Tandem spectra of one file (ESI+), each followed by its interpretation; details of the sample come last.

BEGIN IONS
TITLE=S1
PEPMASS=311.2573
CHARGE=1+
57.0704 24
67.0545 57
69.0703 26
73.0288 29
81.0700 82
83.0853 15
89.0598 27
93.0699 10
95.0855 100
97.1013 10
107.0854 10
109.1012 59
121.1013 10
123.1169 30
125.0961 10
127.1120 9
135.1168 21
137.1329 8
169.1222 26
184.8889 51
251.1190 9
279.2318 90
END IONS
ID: Composition C19H35O3+; not identified further. Estimated probability 1.00. RT = 5.3 min.
Peaks:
  57.0704 C4H9+
  67.0545 C5H7+
  69.0703 C5H9+
  73.0288 C3H5O2+
  81.0700 C6H9+
  83.0853 C6H11+
  93.0699 C7H9+
  95.0855 C7H11+
  97.1013 C7H13+
  107.0854 C8H11+
  109.1012 C8H13+
  121.1013 C9H13+
  123.1169 C9H15+
  125.0961 C8H13O+
  127.1120 C8H15O+
  135.1168 C10H15+
  137.1329 C10H17+
  169.1222 C10H17O2+
  279.2318 C18H31O2+ loss of CH4O

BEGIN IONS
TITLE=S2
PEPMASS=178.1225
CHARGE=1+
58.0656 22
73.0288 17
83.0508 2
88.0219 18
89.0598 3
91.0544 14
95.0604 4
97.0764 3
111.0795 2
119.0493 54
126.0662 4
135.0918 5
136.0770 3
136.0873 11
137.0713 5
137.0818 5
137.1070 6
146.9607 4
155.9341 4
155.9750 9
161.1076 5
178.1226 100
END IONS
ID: Composition C11H16NO+; not identified further. Estimated probability 1.00. RT = 5.4 min.
Peaks:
  58.0656 C3H8N+
  91.0544 C7H7+ loss of C4H9NO
  119.0493 C8H7O+ loss of C3H9N
  178.1226 precursor
Possible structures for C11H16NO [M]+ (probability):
  trimethyl(phenacyl)azanium, C[N+](C)(C)CC(=O)c1ccccc1: 0.40
  (2-formylphenyl)methyl-trimethylazanium, C[N+](C)(C)Cc1ccccc1C=O: 0.14
  (3-formylphenyl)methyl-trimethylazanium, C[N+](C)(C)Cc1cccc(C=O)c1: 0.10
  (4-formylphenyl)methyl-trimethylazanium, C[N+](C)(C)Cc1ccc(C=O)cc1: 0.03
  none of these: 0.33

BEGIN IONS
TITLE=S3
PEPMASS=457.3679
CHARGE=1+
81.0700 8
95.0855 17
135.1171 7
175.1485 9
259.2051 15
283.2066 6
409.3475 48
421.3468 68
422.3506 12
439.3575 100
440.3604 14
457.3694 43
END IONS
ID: Composition C30H49O3+; not identified further. Estimated probability 1.00. RT = 5.3 min.
Peaks:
  81.0700 C6H9+
  95.0855 C7H11+
  135.1171 C10H15+
  175.1485 C13H19+
  259.2051 C18H27O+
  283.2066 C20H27O+
  409.3475 C29H45O+ loss of CH4O2
  421.3468 C30H45O+ loss of 2 H2O
  439.3575 C30H47O2+ loss of H2O
  457.3694 precursor

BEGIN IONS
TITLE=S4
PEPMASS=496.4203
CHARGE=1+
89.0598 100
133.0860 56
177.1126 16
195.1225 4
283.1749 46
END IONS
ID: C26H58NO7+; most likely C26H54O7 as [M+NH4]+. No structure assigned. Estimated probability 0.92. RT = 5.4 min.
Peaks:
  195.1225 C8H19O5+
  283.1749 C12H27O7+
Possible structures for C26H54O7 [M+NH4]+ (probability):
  3,6,9,12,15,18-Hexaoxadotriacontan-1-ol, CCCCCCCCCCCCCCOCCOCCOCCOCCOCCOCCO: 0.30
  CCCCCCCCCCCCC(C)OCCOCCOCCOCCOCCOCCO (in silico): 0.07
  none of these: 0.63

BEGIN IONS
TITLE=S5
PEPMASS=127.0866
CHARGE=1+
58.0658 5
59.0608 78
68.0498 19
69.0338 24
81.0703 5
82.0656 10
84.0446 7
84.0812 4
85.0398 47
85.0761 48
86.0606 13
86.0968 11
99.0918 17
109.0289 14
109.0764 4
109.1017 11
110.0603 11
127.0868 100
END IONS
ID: C6H11N2O+; most likely C6H10N2O as [M+H]+. No structure assigned. Estimated probability 0.90. RT = 5.4 min.
Peaks:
  58.0658 C3H8N+ loss of C3H3NO
  59.0608 C2H7N2+ loss of C4H4O
  68.0498 C4H6N+ loss of C2H5NO
  69.0338 C4H5O+ loss of C2H6N2
  82.0656 C5H8N+ loss of CH3NO
  84.0446 C4H6NO+ loss of C2H5N
  84.0812 C5H10N+ loss of HNCO
  85.0398 C3H5N2O+ loss of C3H6
  85.0761 C4H9N2+ loss of C2H2O
  86.0606 C4H8NO+ loss of C2H3N
  99.0918 C5H11N2+ loss of CO
  109.0764 C6H9N2+ loss of H2O
  110.0603 C6H8NO+ loss of NH3
  127.0868 precursor
Possible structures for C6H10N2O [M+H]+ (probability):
  2,4-dimethyl-4,5-dihydro-1H-pyrimidin-6-one, CC1=NC(C)CC(=O)N1: 0.51
  2,5-dimethyl-4,5-dihydro-1H-pyrimidin-6-one, CC1=NCC(C)C(=O)N1: 0.12
  2-methyl-1,4,5,6-tetrahydro-1,3-diazepin-7-one, CC1=NCCCC(=O)N1: 0.05
  none of these: 0.32

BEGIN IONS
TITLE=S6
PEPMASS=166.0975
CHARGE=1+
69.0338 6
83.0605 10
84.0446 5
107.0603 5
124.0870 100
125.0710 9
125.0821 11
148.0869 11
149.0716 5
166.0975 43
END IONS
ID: C8H12N3O+; most likely C8H11N3O as [M+H]+. No structure assigned. Estimated probability 0.87. RT = 5.4 min.
Peaks:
  69.0338 C4H5O+ loss of C4H7N3
  83.0605 C4H7N2+ loss of C4H5NO
  84.0446 C4H6NO+ loss of C4H6N2
  107.0603 C6H7N2+ loss of C2H5NO
  124.0870 C6H10N3+ loss of C2H2O
  125.0710 C6H9N2O+ loss of C2H3N
  148.0869 C8H10N3+ loss of H2O
  149.0716 C8H9N2O+ loss of NH3
  166.0975 precursor
Possible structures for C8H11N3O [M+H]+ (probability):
  N-(2,5-dimethylpyrimidin-4-yl)acetamide, CC(=O)Nc1nc(C)ncc1C (in silico): 0.09
  CC(=O)Nc1cnc(C)nc1C (in silico): 0.04
  CC(=O)Nc1nc(C)cnc1C (in silico): 0.04
  none of these: 0.83

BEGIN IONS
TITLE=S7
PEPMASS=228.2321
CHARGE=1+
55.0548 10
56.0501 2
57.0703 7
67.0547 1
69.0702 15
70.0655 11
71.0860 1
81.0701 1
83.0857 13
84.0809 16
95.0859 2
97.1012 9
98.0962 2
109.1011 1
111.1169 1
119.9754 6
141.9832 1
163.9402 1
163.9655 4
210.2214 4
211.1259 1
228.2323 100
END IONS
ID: Composition C14H30NO+; not identified further. Estimated probability 1.00. RT = 5.3 min.
Peaks:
  55.0548 C4H7+
  56.0501 C3H6N+
  57.0703 C4H9+
  67.0547 C5H7+
  69.0702 C5H9+
  70.0655 C4H8N+
  71.0860 C5H11+
  81.0701 C6H9+
  83.0857 C6H11+
  84.0809 C5H10N+
  95.0859 C7H11+
  97.1012 C7H13+
  98.0962 C6H12N+
  109.1011 C8H13+
  111.1169 C8H15+
  210.2214 C14H28N+ loss of H2O
  228.2323 precursor

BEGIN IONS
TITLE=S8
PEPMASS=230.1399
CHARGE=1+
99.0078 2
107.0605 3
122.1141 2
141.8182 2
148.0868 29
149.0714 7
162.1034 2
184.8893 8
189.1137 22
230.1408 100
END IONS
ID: Composition C12H16N5+; not identified further. Estimated probability 0.94. RT = 5.3 min.
Peaks:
  107.0605 C6H7N2+
  148.0868 C8H10N3+ loss of C4H6N2
  162.1034 C9H12N3+ loss of C3H4N2
  189.1137 C10H13N4+ loss of C2H3N
  230.1408 precursor

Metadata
Source given for the study: environmental samples
Acquired on: Q Exactive
Preparation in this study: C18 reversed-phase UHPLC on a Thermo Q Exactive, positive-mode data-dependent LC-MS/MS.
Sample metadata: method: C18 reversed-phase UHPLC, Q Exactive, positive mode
Title: EMP 500 Metabolomics
Repository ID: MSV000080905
